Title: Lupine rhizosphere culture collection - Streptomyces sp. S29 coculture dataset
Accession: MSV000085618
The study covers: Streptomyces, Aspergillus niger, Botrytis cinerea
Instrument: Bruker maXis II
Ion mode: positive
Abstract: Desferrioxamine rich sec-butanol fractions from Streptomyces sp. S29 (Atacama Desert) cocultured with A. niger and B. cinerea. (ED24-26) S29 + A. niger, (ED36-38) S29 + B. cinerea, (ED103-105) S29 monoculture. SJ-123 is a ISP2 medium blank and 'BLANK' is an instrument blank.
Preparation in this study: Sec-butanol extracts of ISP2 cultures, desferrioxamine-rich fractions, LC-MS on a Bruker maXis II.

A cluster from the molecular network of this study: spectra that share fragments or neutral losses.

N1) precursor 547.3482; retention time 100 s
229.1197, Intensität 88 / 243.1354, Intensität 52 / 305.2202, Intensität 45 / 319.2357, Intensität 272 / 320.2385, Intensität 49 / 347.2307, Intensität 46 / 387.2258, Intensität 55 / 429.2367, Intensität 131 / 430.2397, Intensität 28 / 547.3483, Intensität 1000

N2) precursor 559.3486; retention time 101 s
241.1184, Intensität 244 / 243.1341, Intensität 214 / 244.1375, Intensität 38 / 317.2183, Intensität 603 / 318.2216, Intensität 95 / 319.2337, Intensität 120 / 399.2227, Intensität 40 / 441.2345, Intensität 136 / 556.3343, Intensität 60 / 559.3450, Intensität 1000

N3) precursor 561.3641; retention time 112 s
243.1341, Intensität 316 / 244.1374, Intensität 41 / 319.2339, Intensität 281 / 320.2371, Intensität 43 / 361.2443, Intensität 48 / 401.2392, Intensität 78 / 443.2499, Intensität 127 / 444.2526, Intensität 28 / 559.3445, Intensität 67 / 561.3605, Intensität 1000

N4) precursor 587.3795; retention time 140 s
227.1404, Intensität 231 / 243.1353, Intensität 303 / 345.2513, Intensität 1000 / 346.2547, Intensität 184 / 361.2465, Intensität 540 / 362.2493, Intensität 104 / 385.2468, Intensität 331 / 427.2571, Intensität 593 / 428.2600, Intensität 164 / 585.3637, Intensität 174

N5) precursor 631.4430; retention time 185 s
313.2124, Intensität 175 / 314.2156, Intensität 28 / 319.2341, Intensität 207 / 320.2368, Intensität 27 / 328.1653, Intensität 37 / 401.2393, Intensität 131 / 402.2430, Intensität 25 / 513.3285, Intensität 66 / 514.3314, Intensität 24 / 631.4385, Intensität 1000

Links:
N1 to N3: +14.0159, +CH2
N3 to N5: +70.0789, +C5H10
N2 to N3: +2.0154, +H2
N3 to N4: +26.0154, +C2H2

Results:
N3: Level 2: deferoxamine | C25H48N6O8 | [M+H]+ | CC(=O)N(O)CCCCCNC(=O)CCC(=O)N(O)CCCCCNC(=O)CCC(=O)N(O)CCCCCN. (Organic acids and derivatives / Carboxylic acids and derivatives)
N1: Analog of C3 acyl DFO-B (CCCC(=O)N(O)CCCCCNC(=O)CCC(=O)N(O)CCCCCNC(=O)CCC(=O)N(O)CCCCCN); mass difference -42.0470, -C3H6. (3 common, 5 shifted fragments) So [M+H]+ of C24H46N6O8. The scaffold is a hypothesis.
N5: Level 3: related to the [M+H]+ ion of C3 acyl DFO-B, CCCC(=O)N(O)CCCCCNC(=O)CCC(=O)N(O)CCCCCNC(=O)CCC(=O)N(O)CCCCCN, with +C3H6 (+42.0470 Da). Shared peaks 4, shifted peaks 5. Likely C30H58N6O8, observed as [M+H]+. The formula is firmer than the structure.
N2: Level 2: C25H46N6O8 | [M+H]+ | C(CCNC(=O)CCC(=O)NCCCCNC=O)CCN(O)C(=O)CCC(=O)NCCCCCN(O)C(C)=O
N4: [M+H]+ of C27H50N6O8; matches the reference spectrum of CC(=O)NCCCCCNC(=O)CCC(=O)NCCCCCN(O)C(=O)CCC(=O)NCCCCCN(O)C(C)=O.
